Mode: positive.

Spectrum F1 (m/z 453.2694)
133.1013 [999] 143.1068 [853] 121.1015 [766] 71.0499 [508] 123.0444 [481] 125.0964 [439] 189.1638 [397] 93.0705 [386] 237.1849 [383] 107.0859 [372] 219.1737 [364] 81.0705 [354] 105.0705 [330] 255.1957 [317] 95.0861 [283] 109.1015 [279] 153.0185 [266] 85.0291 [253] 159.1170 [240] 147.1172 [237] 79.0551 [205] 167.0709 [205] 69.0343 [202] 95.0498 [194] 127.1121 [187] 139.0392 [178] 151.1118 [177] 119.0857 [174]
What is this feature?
Ion C21H41O10+, likely [M+H]+ of C21H40O10; structure open. Confidence 0.93. CE 27.5.
Peaks:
  m/z 69.0343 C4H5O+
  m/z 71.0499 C4H7O+
  m/z 79.0551 C6H7+
  m/z 81.0705 C6H9+
  m/z 85.0291 C4H5O2+
  m/z 93.0705 C7H9+
  m/z 95.0498 C6H7O+
  m/z 95.0861 C7H11+
  m/z 105.0705 C8H9+
  m/z 107.0859 C8H11+
  m/z 109.1015 C8H13+
  m/z 119.0857 C9H11+
  m/z 121.1015 C9H13+
  m/z 123.0444 C7H7O2+
  m/z 125.0964 C8H13O+
  m/z 127.1121 C8H15O+
  m/z 133.1013 C10H13+
  m/z 139.0392 C7H7O3+
  m/z 143.1068 C8H15O2+
  m/z 147.1172 C11H15+
  m/z 151.1118 C10H15O+
  m/z 153.0185 C7H5O4+
  m/z 159.1170 C12H15+
  m/z 167.0709 C9H11O3+
  m/z 189.1638 C14H21+
  m/z 219.1737 C15H23O+
  m/z 237.1849 C15H25O2+
  m/z 255.1957 C15H27O3+

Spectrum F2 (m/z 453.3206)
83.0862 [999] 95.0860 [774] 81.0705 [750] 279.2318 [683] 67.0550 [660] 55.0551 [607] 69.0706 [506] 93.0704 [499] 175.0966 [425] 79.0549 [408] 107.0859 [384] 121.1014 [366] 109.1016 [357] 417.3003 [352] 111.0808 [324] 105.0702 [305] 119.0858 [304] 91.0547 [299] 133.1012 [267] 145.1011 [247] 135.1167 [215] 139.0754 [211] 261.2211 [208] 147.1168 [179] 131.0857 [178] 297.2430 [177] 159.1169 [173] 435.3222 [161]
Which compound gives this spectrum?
Ion formula C26H45O6+; adduct and structure open. Confidence 0.99. CE 27.5.
Peaks:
  m/z 55.0551 C4H7+
  m/z 67.0550 C5H7+
  m/z 69.0706 C5H9+
  m/z 79.0549 C6H7+
  m/z 81.0705 C6H9+
  m/z 83.0862 C6H11+
  m/z 91.0547 C7H7+
  m/z 93.0704 C7H9+
  m/z 95.0860 C7H11+
  m/z 105.0702 C8H9+
  m/z 107.0859 C8H11+
  m/z 109.1016 C8H13+
  m/z 111.0808 C7H11O+
  m/z 119.0858 C9H11+
  m/z 121.1014 C9H13+
  m/z 131.0857 C10H11+
  m/z 133.1012 C10H13+
  m/z 135.1167 C10H15+
  m/z 139.0754 C8H11O2+
  m/z 145.1011 C11H13+
  m/z 147.1168 C11H15+
  m/z 159.1169 C12H15+
  m/z 175.0966 C8H15O4+
  m/z 261.2211 C18H29O+
  m/z 279.2318 C18H31O2+
  m/z 297.2430 C18H33O3+
  m/z 417.3003 C26H41O4+ (2 H2O lost)

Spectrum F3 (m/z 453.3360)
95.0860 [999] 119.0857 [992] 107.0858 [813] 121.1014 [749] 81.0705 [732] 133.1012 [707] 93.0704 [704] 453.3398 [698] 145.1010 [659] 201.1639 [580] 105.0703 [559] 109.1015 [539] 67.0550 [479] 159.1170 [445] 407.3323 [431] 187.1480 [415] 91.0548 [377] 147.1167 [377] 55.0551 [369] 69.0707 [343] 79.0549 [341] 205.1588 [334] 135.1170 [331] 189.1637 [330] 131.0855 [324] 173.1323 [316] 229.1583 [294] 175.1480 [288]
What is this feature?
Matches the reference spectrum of enoxolone. Formula C30H46O4, ion [M+H-H2O]+, structure CC1(C(=O)O)CCC2(C)CCC3(C)C(=CC(=O)C4C5(C)CCC(O)C(C)(C)C5CCC43C)C2C1. (Lipids and lipid-like molecules > Prenol lipids). CE 27.5.
Peaks:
  m/z 55.0551 C4H7+
  m/z 67.0550 C5H7+
  m/z 69.0707 C5H9+
  m/z 79.0549 C6H7+
  m/z 81.0705 C6H9+
  m/z 91.0548 C7H7+
  m/z 93.0704 C7H9+
  m/z 95.0860 C7H11+
  m/z 105.0703 C8H9+
  m/z 107.0858 C8H11+
  m/z 109.1015 C8H13+
  m/z 119.0857 C9H11+
  m/z 121.1014 C9H13+
  m/z 131.0855 C10H11+
  m/z 133.1012 C10H13+
  m/z 135.1170 C10H15+
  m/z 145.1010 C11H13+
  m/z 147.1167 C11H15+
  m/z 159.1170 C12H15+
  m/z 173.1323 C13H17+
  m/z 175.1480 C13H19+
  m/z 187.1480 C14H19+
  m/z 189.1637 C14H21+
  m/z 201.1639 C15H21+
  m/z 407.3323 C29H43O+ (CH2O2 lost)
  m/z 453.3398 precursor

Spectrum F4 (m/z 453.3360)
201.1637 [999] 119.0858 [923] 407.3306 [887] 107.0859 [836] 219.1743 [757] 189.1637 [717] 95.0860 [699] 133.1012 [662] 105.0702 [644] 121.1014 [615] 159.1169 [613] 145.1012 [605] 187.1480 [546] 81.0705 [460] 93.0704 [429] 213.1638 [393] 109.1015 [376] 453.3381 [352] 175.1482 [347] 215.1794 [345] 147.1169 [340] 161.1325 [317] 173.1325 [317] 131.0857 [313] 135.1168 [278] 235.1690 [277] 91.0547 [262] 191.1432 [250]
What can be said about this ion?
Ion formula C30H45O3+; adduct and structure open. Class: Prenol lipids. Confidence 1.00. CE 27.5.
Peaks:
  m/z 81.0705 C6H9+
  m/z 91.0547 C7H7+
  m/z 93.0704 C7H9+
  m/z 95.0860 C7H11+
  m/z 105.0702 C8H9+
  m/z 107.0859 C8H11+
  m/z 109.1015 C8H13+
  m/z 119.0858 C9H11+
  m/z 121.1014 C9H13+
  m/z 131.0857 C10H11+
  m/z 133.1012 C10H13+
  m/z 135.1168 C10H15+
  m/z 145.1012 C11H13+
  m/z 147.1169 C11H15+
  m/z 159.1169 C12H15+
  m/z 161.1325 C12H17+
  m/z 173.1325 C13H17+
  m/z 175.1482 C13H19+
  m/z 187.1480 C14H19+
  m/z 189.1637 C14H21+
  m/z 191.1432 C13H19O+
  m/z 201.1637 C15H21+
  m/z 213.1638 C16H21+
  m/z 215.1794 C16H23+
  m/z 219.1743 C15H23O+
  m/z 235.1690 C15H23O2+
  m/z 407.3306 C29H43O+ (CH2O2 lost)
  m/z 453.3381 precursor

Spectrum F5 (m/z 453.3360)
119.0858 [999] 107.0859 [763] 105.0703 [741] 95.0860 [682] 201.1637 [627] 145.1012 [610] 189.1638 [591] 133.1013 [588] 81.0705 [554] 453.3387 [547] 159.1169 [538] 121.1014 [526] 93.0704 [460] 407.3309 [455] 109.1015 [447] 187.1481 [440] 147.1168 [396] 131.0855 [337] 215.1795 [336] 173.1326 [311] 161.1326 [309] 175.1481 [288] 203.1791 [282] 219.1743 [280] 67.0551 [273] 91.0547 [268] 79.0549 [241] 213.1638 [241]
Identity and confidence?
Ion formula C30H45O3+; adduct and structure open. Class: Prenol lipids. Confidence 1.00. CE 27.5.
Peaks:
  m/z 67.0551 C5H7+
  m/z 79.0549 C6H7+
  m/z 81.0705 C6H9+
  m/z 91.0547 C7H7+
  m/z 93.0704 C7H9+
  m/z 95.0860 C7H11+
  m/z 105.0703 C8H9+
  m/z 107.0859 C8H11+
  m/z 109.1015 C8H13+
  m/z 119.0858 C9H11+
  m/z 121.1014 C9H13+
  m/z 131.0855 C10H11+
  m/z 133.1013 C10H13+
  m/z 145.1012 C11H13+
  m/z 147.1168 C11H15+
  m/z 159.1169 C12H15+
  m/z 161.1326 C12H17+
  m/z 173.1326 C13H17+
  m/z 175.1481 C13H19+
  m/z 187.1481 C14H19+
  m/z 189.1638 C14H21+
  m/z 201.1637 C15H21+
  m/z 203.1791 C15H23+
  m/z 213.1638 C16H21+
  m/z 215.1795 C16H23+
  m/z 219.1743 C15H23O+
  m/z 407.3309 C29H43O+ (CH2O2 lost)
  m/z 453.3387 precursor

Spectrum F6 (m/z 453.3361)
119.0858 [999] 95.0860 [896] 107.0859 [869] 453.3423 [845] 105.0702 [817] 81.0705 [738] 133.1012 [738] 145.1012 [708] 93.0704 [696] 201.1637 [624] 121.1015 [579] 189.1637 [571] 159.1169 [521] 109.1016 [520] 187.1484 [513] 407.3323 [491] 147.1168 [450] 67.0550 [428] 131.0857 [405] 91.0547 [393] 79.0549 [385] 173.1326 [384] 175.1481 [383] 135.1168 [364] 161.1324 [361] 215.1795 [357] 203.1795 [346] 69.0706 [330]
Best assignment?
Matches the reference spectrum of enoxolone. Formula C30H46O4, ion [M+H-H2O]+, structure CC1(C(=O)O)CCC2(C)CCC3(C)C(=CC(=O)C4C5(C)CCC(O)C(C)(C)C5CCC43C)C2C1. Compound class: Lipids and lipid-like molecules / Prenol lipids. CE 27.5.
Peaks:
  m/z 67.0550 C5H7+
  m/z 69.0706 C5H9+
  m/z 79.0549 C6H7+
  m/z 81.0705 C6H9+
  m/z 91.0547 C7H7+
  m/z 93.0704 C7H9+
  m/z 95.0860 C7H11+
  m/z 105.0702 C8H9+
  m/z 107.0859 C8H11+
  m/z 109.1016 C8H13+
  m/z 119.0858 C9H11+
  m/z 121.1015 C9H13+
  m/z 131.0857 C10H11+
  m/z 133.1012 C10H13+
  m/z 135.1168 C10H15+
  m/z 145.1012 C11H13+
  m/z 147.1168 C11H15+
  m/z 159.1169 C12H15+
  m/z 161.1324 C12H17+
  m/z 173.1326 C13H17+
  m/z 175.1481 C13H19+
  m/z 187.1484 C14H19+
  m/z 189.1637 C14H21+
  m/z 201.1637 C15H21+
  m/z 407.3323 C29H43O+ (CH2O2 lost)
  m/z 453.3423 precursor

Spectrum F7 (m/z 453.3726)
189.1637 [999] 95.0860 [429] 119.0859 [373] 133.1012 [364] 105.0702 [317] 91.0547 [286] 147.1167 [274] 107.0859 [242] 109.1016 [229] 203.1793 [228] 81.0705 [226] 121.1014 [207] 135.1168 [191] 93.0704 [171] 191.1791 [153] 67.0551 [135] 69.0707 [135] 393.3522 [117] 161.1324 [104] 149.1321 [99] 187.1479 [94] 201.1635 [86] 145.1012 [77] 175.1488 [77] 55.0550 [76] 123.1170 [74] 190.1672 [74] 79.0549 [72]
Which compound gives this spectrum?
Ion formula C31H49O2+; adduct and structure open. Class: Prenol lipids. Confidence 1.00. CE 27.5.
Possible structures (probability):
  CC(=O)OC1CCC2(C)C(CCC3(C)C2CC=C2C4=C(CCC(C)(C)C4)CCC23C)C1(C)C as [M+H]+ (in silico) 0.06
  COC(=O)C12CCC(C)(C)CC1C1=CCC3C4(C)CCC(O)C(C)(C)C4CCC3(C)C1(C)CC2 as [M+H-H2O]+ 0.05
  Methyl ursolate, COC(=O)C12CCC(C)C(C)C1C1=CCC3C4(C)CCC(O)C(C)(C)C4CCC3(C)C1(C)CC2 as [M+H-H2O]+ 0.04
  not listed 0.85
Peaks:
  m/z 55.0550 C4H7+
  m/z 67.0551 C5H7+
  m/z 69.0707 C5H9+
  m/z 79.0549 C6H7+
  m/z 81.0705 C6H9+
  m/z 91.0547 C7H7+
  m/z 93.0704 C7H9+
  m/z 95.0860 C7H11+
  m/z 105.0702 C8H9+
  m/z 107.0859 C8H11+
  m/z 109.1016 C8H13+
  m/z 119.0859 C9H11+
  m/z 121.1014 C9H13+
  m/z 123.1170 C9H15+
  m/z 133.1012 C10H13+
  m/z 135.1168 C10H15+
  m/z 145.1012 C11H13+
  m/z 147.1167 C11H15+
  m/z 149.1321 C11H17+
  m/z 161.1324 C12H17+
  m/z 175.1488 C13H19+
  m/z 187.1479 C14H19+
  m/z 189.1637 C14H21+
  m/z 191.1791 C14H23+
  m/z 201.1635 C15H21+
  m/z 203.1793 C15H23+
  m/z 393.3522 C29H45+ (C2H4O2 lost)

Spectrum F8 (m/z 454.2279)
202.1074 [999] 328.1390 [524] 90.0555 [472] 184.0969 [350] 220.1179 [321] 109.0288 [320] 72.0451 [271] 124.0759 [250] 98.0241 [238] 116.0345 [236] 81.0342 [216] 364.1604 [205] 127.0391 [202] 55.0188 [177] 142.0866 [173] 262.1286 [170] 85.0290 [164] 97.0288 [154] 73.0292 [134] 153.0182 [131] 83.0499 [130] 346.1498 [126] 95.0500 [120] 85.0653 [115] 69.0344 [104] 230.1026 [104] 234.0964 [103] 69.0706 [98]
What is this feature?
Ion C19H36NO11+, likely [M+H]+ of C19H35NO11; structure open. Confidence 0.95. CE 27.5.
Peaks:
  m/z 55.0188 C3H3O+
  m/z 69.0344 C4H5O+
  m/z 69.0706 C5H9+
  m/z 72.0451 C3H6NO+
  m/z 73.0292 C3H5O2+
  m/z 81.0342 C5H5O+
  m/z 83.0499 C5H7O+
  m/z 85.0290 C4H5O2+
  m/z 85.0653 C5H9O+
  m/z 90.0555 C3H8NO2+
  m/z 95.0500 C6H7O+
  m/z 97.0288 C5H5O2+
  m/z 98.0241 C4H4NO2+
  m/z 109.0288 C6H5O2+
  m/z 116.0345 C4H6NO3+
  m/z 124.0759 C7H10NO+
  m/z 127.0391 C6H7O3+
  m/z 142.0866 C7H12NO2+
  m/z 153.0182 C7H5O4+
  m/z 184.0969 C9H14NO3+
  m/z 202.1074 C9H16NO4+
  m/z 220.1179 C9H18NO5+
  m/z 230.1026 C10H16NO5+
  m/z 262.1286 C11H20NO6+
  m/z 364.1604 C15H26NO9+ (C4H10O2 lost)

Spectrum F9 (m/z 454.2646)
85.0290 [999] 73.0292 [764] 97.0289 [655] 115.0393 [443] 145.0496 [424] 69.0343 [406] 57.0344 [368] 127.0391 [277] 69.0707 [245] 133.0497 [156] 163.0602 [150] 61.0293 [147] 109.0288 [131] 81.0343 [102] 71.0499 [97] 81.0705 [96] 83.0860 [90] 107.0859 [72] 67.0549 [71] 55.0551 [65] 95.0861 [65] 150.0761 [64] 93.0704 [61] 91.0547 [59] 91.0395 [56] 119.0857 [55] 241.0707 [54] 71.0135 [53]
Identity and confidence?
Ion C20H40NO10+, likely [M+NH4]+ of C20H36O10; structure open. Class: Fatty Acyls. Confidence 0.98. CE 27.5.
Peaks:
  m/z 55.0551 C4H7+
  m/z 57.0344 C3H5O+
  m/z 61.0293 C2H5O2+
  m/z 67.0549 C5H7+
  m/z 69.0343 C4H5O+
  m/z 69.0707 C5H9+
  m/z 71.0135 C3H3O2+
  m/z 71.0499 C4H7O+
  m/z 73.0292 C3H5O2+
  m/z 81.0343 C5H5O+
  m/z 81.0705 C6H9+
  m/z 83.0860 C6H11+
  m/z 85.0290 C4H5O2+
  m/z 91.0395 C3H7O3+
  m/z 91.0547 C7H7+
  m/z 93.0704 C7H9+
  m/z 95.0861 C7H11+
  m/z 97.0289 C5H5O2+
  m/z 107.0859 C8H11+
  m/z 109.0288 C6H5O2+
  m/z 115.0393 C5H7O3+
  m/z 119.0857 C9H11+
  m/z 127.0391 C6H7O3+
  m/z 133.0497 C5H9O4+
  m/z 145.0496 C6H9O4+
  m/z 150.0761 C5H12NO4+
  m/z 163.0602 C6H11O5+
  m/z 241.0707 C11H13O6+

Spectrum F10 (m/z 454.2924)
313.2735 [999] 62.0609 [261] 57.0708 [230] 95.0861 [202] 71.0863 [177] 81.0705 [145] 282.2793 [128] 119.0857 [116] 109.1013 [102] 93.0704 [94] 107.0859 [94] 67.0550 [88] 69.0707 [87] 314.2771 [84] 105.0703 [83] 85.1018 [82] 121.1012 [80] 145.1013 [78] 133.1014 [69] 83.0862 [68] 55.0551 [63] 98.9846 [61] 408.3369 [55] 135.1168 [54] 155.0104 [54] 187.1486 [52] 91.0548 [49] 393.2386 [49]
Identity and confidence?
Fragments are those of a lysophosphatidylethanolamine. Mass fits LPE 16:0, C21H44NO7P, as [M+H]+. The spectrum gives chain length, not branching or attachment site. CE 27.5.
Peaks:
  m/z 55.0551 C4H7+
  m/z 57.0708 C4H9+
  m/z 62.0609 C2H8NO+
  m/z 67.0550 C5H7+
  m/z 69.0707 C5H9+
  m/z 71.0863 C5H11+
  m/z 81.0705 C6H9+
  m/z 83.0862 C6H11+
  m/z 85.1018 C6H13+
  m/z 91.0548 C7H7+
  m/z 93.0704 C7H9+
  m/z 95.0861 C7H11+
  m/z 98.9846 H4O4P+
  m/z 105.0703 C8H9+
  m/z 107.0859 C8H11+
  m/z 109.1013 C8H13+
  m/z 119.0857 C9H11+
  m/z 121.1012 C9H13+
  m/z 133.1014 C10H13+
  m/z 135.1168 C10H15+
  m/z 145.1013 C11H13+
  m/z 155.0104 C3H8O5P+
  m/z 187.1486 C14H19+
  m/z 282.2793 C18H36NO+
  m/z 313.2735 C19H37O3+

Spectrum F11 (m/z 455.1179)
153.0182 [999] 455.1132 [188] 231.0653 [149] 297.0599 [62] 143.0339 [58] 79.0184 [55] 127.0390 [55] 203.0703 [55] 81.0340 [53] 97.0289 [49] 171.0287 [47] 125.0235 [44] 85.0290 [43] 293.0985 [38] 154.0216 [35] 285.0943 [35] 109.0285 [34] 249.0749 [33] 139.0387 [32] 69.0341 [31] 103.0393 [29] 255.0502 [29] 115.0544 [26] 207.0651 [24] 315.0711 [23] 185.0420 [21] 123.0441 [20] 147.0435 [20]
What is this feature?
Ion C20H23O12+, likely [M+H]+ of C20H22O12; structure open. Class: Organooxygen compounds. Confidence 0.95. CE 27.5.
Possible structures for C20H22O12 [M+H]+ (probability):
  COc1cc(O)cc(OC2OC(COC(=O)c3cc(O)c(O)c(O)c3)C(O)C(O)C2O)c1 0.44
  COc1cc(OC2OC(COC(=O)c3cc(O)c(O)c(O)c3)C(O)C(O)C2O)ccc1O 0.04
  not listed 0.52
Peaks:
  m/z 79.0184 C5H3O+
  m/z 81.0340 C5H5O+
  m/z 85.0290 C4H5O2+
  m/z 97.0289 C5H5O2+
  m/z 125.0235 C6H5O3+
  m/z 127.0390 C6H7O3+
  m/z 143.0339 C6H7O4+
  m/z 153.0182 C7H5O4+
  m/z 171.0287 C7H7O5+
  m/z 203.0703 C12H11O3+
  m/z 231.0653 C13H11O4+
  m/z 297.0599 C13H13O8+

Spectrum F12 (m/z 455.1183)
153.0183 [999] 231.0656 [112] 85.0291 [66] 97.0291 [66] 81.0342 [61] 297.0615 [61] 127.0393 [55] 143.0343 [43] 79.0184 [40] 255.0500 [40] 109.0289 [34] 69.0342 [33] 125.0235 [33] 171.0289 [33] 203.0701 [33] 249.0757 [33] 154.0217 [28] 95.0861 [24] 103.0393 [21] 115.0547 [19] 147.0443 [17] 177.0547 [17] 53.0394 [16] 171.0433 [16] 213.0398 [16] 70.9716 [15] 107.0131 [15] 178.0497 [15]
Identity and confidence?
Ion C20H23O12+, likely [M+H]+ of C20H22O12; structure open. Class: Organooxygen compounds. Confidence 0.96. CE 27.5.
Possible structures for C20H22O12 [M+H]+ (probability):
  COc1cc(O)cc(OC2OC(COC(=O)c3cc(O)c(O)c(O)c3)C(O)C(O)C2O)c1 0.44
  COc1cc(OC2OC(COC(=O)c3cc(O)c(O)c(O)c3)C(O)C(O)C2O)ccc1O 0.04
  not listed 0.52
Peaks:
  m/z 79.0184 C5H3O+
  m/z 81.0342 C5H5O+
  m/z 85.0291 C4H5O2+
  m/z 97.0291 C5H5O2+
  m/z 127.0393 C6H7O3+
  m/z 143.0343 C6H7O4+
  m/z 153.0183 C7H5O4+
  m/z 231.0656 C13H11O4+
  m/z 255.0500 C11H11O7+
  m/z 297.0615 C13H13O8+

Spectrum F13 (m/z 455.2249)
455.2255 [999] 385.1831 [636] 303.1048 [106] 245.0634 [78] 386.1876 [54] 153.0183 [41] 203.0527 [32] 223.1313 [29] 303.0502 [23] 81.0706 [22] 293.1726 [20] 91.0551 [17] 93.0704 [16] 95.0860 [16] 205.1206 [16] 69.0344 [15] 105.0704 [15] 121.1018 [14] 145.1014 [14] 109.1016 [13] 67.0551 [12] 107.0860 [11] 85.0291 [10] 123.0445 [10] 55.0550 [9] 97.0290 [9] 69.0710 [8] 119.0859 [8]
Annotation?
Ion C21H36NaO9+, likely [M+Na]+ of C21H36O9; structure open. Confidence 0.92. CE 27.5.
Peaks:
  m/z 153.0183 C7H5O4+
  m/z 203.0527 C6H12NaO6+
  m/z 223.1313 C11H20NaO3+
  m/z 245.0634 C8H14NaO7+
  m/z 303.1048 C11H20NaO8+
  m/z 385.1831 C17H30NaO8+ (C4H6O lost)
  m/z 455.2255 precursor

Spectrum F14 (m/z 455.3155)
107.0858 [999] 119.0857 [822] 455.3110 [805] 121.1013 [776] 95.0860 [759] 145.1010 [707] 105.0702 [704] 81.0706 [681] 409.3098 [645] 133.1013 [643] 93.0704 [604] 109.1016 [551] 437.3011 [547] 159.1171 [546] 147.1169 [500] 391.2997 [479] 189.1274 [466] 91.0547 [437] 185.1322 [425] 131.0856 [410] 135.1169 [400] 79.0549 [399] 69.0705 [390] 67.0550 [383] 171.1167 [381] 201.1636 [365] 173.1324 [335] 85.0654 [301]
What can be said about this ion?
Level 3: related to the [M+H-H2O]+ ion of enoxolone, CC1(C(=O)O)CCC2(C)CCC3(C)C(=CC(=O)C4C5(C)CCC(O)C(C)(C)C5CCC43C)C2C1, with +O -CH2 (+1.9793 Da). 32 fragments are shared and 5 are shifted. Ion formula C29H43O4+. The scaffold is a hypothesis. CE 27.5.
Peaks:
  m/z 67.0550 C5H7+
  m/z 69.0705 C5H9+
  m/z 79.0549 C6H7+
  m/z 81.0706 C6H9+
  m/z 85.0654 C5H9O+
  m/z 91.0547 C7H7+
  m/z 93.0704 C7H9+
  m/z 95.0860 C7H11+
  m/z 105.0702 C8H9+
  m/z 107.0858 C8H11+
  m/z 109.1016 C8H13+
  m/z 119.0857 C9H11+
  m/z 121.1013 C9H13+
  m/z 131.0856 C10H11+
  m/z 133.1013 C10H13+
  m/z 135.1169 C10H15+
  m/z 145.1010 C11H13+
  m/z 147.1169 C11H15+
  m/z 159.1171 C12H15+
  m/z 171.1167 C13H15+
  m/z 173.1324 C13H17+
  m/z 185.1322 C14H17+
  m/z 189.1274 C13H17O+
  m/z 201.1636 C15H21+
  m/z 409.3098 C28H41O2+ (CH2O2 lost)
  m/z 455.3110 precursor

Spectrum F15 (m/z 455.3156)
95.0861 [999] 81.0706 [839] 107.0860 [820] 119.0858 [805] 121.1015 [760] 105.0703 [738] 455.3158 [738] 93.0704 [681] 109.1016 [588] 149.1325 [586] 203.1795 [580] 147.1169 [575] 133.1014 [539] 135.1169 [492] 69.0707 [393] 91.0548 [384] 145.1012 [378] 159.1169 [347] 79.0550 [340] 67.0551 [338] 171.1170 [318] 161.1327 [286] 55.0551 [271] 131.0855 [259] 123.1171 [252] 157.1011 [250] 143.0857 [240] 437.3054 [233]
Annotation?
Ion formula C29H43O4+; adduct and structure open. Confidence 0.99. CE 27.5.
Peaks:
  m/z 55.0551 C4H7+
  m/z 67.0551 C5H7+
  m/z 69.0707 C5H9+
  m/z 79.0550 C6H7+
  m/z 81.0706 C6H9+
  m/z 91.0548 C7H7+
  m/z 93.0704 C7H9+
  m/z 95.0861 C7H11+
  m/z 105.0703 C8H9+
  m/z 107.0860 C8H11+
  m/z 109.1016 C8H13+
  m/z 119.0858 C9H11+
  m/z 121.1015 C9H13+
  m/z 123.1171 C9H15+
  m/z 131.0855 C10H11+
  m/z 133.1014 C10H13+
  m/z 135.1169 C10H15+
  m/z 143.0857 C11H11+
  m/z 145.1012 C11H13+
  m/z 147.1169 C11H15+
  m/z 149.1325 C11H17+
  m/z 157.1011 C12H13+
  m/z 159.1169 C12H15+
  m/z 161.1327 C12H17+
  m/z 171.1170 C13H15+
  m/z 203.1795 C15H23+
  m/z 437.3054 C29H41O3+ (H2O lost)
  m/z 455.3158 precursor

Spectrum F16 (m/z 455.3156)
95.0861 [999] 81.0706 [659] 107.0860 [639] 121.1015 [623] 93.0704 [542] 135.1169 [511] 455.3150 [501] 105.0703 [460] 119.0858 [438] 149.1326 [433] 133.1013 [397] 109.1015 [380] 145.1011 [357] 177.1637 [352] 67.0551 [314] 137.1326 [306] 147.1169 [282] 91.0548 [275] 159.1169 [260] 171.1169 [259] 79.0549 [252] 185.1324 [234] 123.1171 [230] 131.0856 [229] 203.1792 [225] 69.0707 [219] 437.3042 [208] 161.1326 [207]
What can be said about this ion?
Ion formula C29H43O4+; adduct and structure open. Confidence 1.00. CE 27.5.
Peaks:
  m/z 67.0551 C5H7+
  m/z 69.0707 C5H9+
  m/z 79.0549 C6H7+
  m/z 81.0706 C6H9+
  m/z 91.0548 C7H7+
  m/z 93.0704 C7H9+
  m/z 95.0861 C7H11+
  m/z 105.0703 C8H9+
  m/z 107.0860 C8H11+
  m/z 109.1015 C8H13+
  m/z 119.0858 C9H11+
  m/z 121.1015 C9H13+
  m/z 123.1171 C9H15+
  m/z 131.0856 C10H11+
  m/z 133.1013 C10H13+
  m/z 135.1169 C10H15+
  m/z 137.1326 C10H17+
  m/z 145.1011 C11H13+
  m/z 147.1169 C11H15+
  m/z 149.1326 C11H17+
  m/z 159.1169 C12H15+
  m/z 161.1326 C12H17+
  m/z 171.1169 C13H15+
  m/z 177.1637 C13H21+
  m/z 185.1324 C14H17+
  m/z 203.1792 C15H23+
  m/z 437.3042 C29H41O3+ (H2O lost)
  m/z 455.3150 precursor

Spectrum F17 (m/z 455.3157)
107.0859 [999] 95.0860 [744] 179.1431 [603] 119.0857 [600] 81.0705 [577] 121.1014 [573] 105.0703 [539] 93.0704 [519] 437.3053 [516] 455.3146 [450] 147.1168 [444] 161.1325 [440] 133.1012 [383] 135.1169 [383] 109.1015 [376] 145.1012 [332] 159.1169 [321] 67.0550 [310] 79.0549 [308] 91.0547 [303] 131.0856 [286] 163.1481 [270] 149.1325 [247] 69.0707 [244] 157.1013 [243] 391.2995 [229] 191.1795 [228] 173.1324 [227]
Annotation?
Level 3: related to the [M+H-H2O]+ ion of enoxolone, CC1(C(=O)O)CCC2(C)CCC3(C)C(=CC(=O)C4C5(C)CCC(O)C(C)(C)C5CCC43C)C2C1, with +O -CH2 (+1.9793 Da). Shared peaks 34, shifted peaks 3. That gives C29H43O4+. The formula is firmer than the structure. CE 27.5.
Peaks:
  m/z 67.0550 C5H7+
  m/z 69.0707 C5H9+
  m/z 79.0549 C6H7+
  m/z 81.0705 C6H9+
  m/z 91.0547 C7H7+
  m/z 93.0704 C7H9+
  m/z 95.0860 C7H11+
  m/z 105.0703 C8H9+
  m/z 107.0859 C8H11+
  m/z 109.1015 C8H13+
  m/z 119.0857 C9H11+
  m/z 121.1014 C9H13+
  m/z 131.0856 C10H11+
  m/z 133.1012 C10H13+
  m/z 135.1169 C10H15+
  m/z 145.1012 C11H13+
  m/z 147.1168 C11H15+
  m/z 149.1325 C11H17+
  m/z 157.1013 C12H13+
  m/z 159.1169 C12H15+
  m/z 161.1325 C12H17+
  m/z 163.1481 C12H19+
  m/z 173.1324 C13H17+
  m/z 437.3053 C29H41O3+ (H2O lost)
  m/z 455.3146 precursor

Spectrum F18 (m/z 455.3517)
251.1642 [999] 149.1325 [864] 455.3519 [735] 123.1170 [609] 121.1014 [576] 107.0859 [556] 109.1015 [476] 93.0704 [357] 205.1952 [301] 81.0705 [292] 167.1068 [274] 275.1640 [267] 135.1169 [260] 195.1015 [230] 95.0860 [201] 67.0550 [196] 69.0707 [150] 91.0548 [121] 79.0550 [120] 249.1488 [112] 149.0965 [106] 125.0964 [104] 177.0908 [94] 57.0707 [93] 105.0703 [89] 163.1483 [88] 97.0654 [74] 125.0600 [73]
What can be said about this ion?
Ion formula C30H47O3+; adduct and structure open. Confidence 1.00. CE 27.5.
Possible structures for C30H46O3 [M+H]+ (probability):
  CC1=CCCC2(CC(CC(C)C)C3=C(O2)C(C)(C)C(=O)C(C)(C)C3=O)C2CC(C)(C)C2CC1 0.06
  C=C1CCCC2(C)OC3=C(C(=O)C(C)(C)C(=O)C3(C)C)C(CC(C)C)C2CC2C1CC2(C)C 0.05
  CC(C)CC1C2=C(OC3(C)C=C4C(C(C)C)CCC(C)C4CC13)C(C)(C)C(=O)C(C)(C)C2=O 0.05
  C=C1CCC2C(CC(C)C)C3=C(OC2(C)CCC2C1CC2(C)C)C(C)(C)C(=O)C(C)(C)C3=O 0.04
  not listed 0.80
Peaks:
  m/z 57.0707 C4H9+
  m/z 67.0550 C5H7+
  m/z 69.0707 C5H9+
  m/z 79.0550 C6H7+
  m/z 81.0705 C6H9+
  m/z 91.0548 C7H7+
  m/z 93.0704 C7H9+
  m/z 95.0860 C7H11+
  m/z 97.0654 C6H9O+
  m/z 105.0703 C8H9+
  m/z 107.0859 C8H11+
  m/z 109.1015 C8H13+
  m/z 121.1014 C9H13+
  m/z 123.1170 C9H15+
  m/z 125.0600 C7H9O2+
  m/z 125.0964 C8H13O+
  m/z 135.1169 C10H15+
  m/z 149.0965 C10H13O+
  m/z 149.1325 C11H17+
  m/z 163.1483 C12H19+
  m/z 167.1068 C10H15O2+
  m/z 177.0908 C11H13O2+
  m/z 195.1015 C11H15O3+
  m/z 205.1952 C15H25+
  m/z 249.1488 C15H21O3+
  m/z 251.1642 C15H23O3+
  m/z 275.1640 C17H23O3+
  m/z 455.3519 precursor

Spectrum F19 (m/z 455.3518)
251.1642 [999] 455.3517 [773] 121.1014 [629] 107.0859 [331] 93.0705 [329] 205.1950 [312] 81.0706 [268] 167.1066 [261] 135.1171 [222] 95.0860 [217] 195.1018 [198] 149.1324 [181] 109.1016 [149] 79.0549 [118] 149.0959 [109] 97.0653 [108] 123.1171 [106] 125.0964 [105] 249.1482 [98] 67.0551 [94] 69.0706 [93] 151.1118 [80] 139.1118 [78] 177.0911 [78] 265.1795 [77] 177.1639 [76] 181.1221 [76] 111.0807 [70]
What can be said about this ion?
Level 3: related to the [M+H-H2O]+ ion of Asiatic Acid, CC1CCC2(C(=O)O)CCC3(C)C(=CCC4C5(C)CC(O)C(O)C(C)(CO)C5CCC43C)C2C1C, with -O (-15.9949 Da). (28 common, 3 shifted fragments) Ion formula C30H47O3+. The link is tentative. CE 27.5.
Peaks:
  m/z 81.0706 C6H9+
  m/z 93.0705 C7H9+
  m/z 95.0860 C7H11+
  m/z 97.0653 C6H9O+
  m/z 107.0859 C8H11+
  m/z 109.1016 C8H13+
  m/z 111.0807 C7H11O+
  m/z 121.1014 C9H13+
  m/z 123.1171 C9H15+
  m/z 125.0964 C8H13O+
  m/z 135.1171 C10H15+
  m/z 139.1118 C9H15O+
  m/z 149.0959 C10H13O+
  m/z 149.1324 C11H17+
  m/z 151.1118 C10H15O+
  m/z 167.1066 C10H15O2+
  m/z 177.0911 C11H13O2+
  m/z 181.1221 C11H17O2+
  m/z 195.1018 C11H15O3+
  m/z 249.1482 C15H21O3+
  m/z 251.1642 C15H23O3+
  m/z 265.1795 C16H25O3+
  m/z 455.3517 precursor

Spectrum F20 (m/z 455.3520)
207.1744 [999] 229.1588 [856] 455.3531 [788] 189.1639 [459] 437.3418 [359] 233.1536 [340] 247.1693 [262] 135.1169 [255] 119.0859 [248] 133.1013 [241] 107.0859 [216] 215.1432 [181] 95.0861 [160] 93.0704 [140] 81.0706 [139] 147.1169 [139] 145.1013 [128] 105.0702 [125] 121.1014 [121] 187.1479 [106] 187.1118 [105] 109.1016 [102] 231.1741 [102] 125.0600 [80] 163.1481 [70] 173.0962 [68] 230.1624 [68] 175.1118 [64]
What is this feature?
Ion formula C30H47O3+; adduct and structure open. Class: Prenol lipids. Confidence 1.00. CE 27.5.
Peaks:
  m/z 81.0706 C6H9+
  m/z 93.0704 C7H9+
  m/z 95.0861 C7H11+
  m/z 105.0702 C8H9+
  m/z 107.0859 C8H11+
  m/z 109.1016 C8H13+
  m/z 119.0859 C9H11+
  m/z 121.1014 C9H13+
  m/z 125.0600 C7H9O2+
  m/z 133.1013 C10H13+
  m/z 135.1169 C10H15+
  m/z 145.1013 C11H13+
  m/z 147.1169 C11H15+
  m/z 163.1481 C12H19+
  m/z 173.0962 C12H13O+
  m/z 175.1118 C12H15O+
  m/z 187.1118 C13H15O+
  m/z 187.1479 C14H19+
  m/z 189.1639 C14H21+
  m/z 207.1744 C14H23O+
  m/z 215.1432 C15H19O+
  m/z 229.1588 C16H21O+
  m/z 231.1741 C16H23O+
  m/z 233.1536 C15H21O2+
  m/z 247.1693 C16H23O2+
  m/z 437.3418 C30H45O2+ (H2O lost)
  m/z 455.3531 precursor

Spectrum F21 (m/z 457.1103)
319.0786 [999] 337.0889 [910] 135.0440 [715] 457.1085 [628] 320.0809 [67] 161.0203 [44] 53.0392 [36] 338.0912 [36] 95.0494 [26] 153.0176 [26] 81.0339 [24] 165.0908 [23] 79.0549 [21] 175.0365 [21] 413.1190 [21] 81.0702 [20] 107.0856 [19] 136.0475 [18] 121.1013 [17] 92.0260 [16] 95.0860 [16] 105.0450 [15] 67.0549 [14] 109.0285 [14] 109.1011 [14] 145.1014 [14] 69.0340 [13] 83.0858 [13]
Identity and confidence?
Ion C21H22NaO10+, likely [M+Na]+ of C21H22O10; structure open. Class: Benzene and substituted derivatives. Confidence 0.95. CE 27.5.
Peaks:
  m/z 135.0440 C8H7O2+
  m/z 161.0203 C7H6NaO3+
  m/z 319.0786 C14H16NaO7+
  m/z 337.0889 C14H18NaO8+
  m/z 457.1085 precursor

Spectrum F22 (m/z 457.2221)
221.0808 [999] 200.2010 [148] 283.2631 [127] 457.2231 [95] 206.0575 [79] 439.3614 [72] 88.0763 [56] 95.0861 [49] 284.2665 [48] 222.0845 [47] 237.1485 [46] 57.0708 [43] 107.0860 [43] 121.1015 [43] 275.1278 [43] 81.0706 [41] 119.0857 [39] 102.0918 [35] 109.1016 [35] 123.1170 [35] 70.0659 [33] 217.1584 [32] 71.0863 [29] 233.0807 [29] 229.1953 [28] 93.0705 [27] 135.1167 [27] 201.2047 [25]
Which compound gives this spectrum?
Ion formula C26H33O7+; adduct and structure open. Confidence 0.91. CE 27.5.
Peaks:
  m/z 57.0708 C4H9+
  m/z 81.0706 C6H9+
  m/z 95.0861 C7H11+
  m/z 107.0860 C8H11+
  m/z 121.1015 C9H13+
  m/z 221.0808 C12H13O4+
  m/z 237.1485 C14H21O3+
  m/z 275.1278 C16H19O4+
  m/z 457.2231 precursor

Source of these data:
Organism listed for the study: Callistemon rigidus
Mass spectrometer: Q Exactive
Study: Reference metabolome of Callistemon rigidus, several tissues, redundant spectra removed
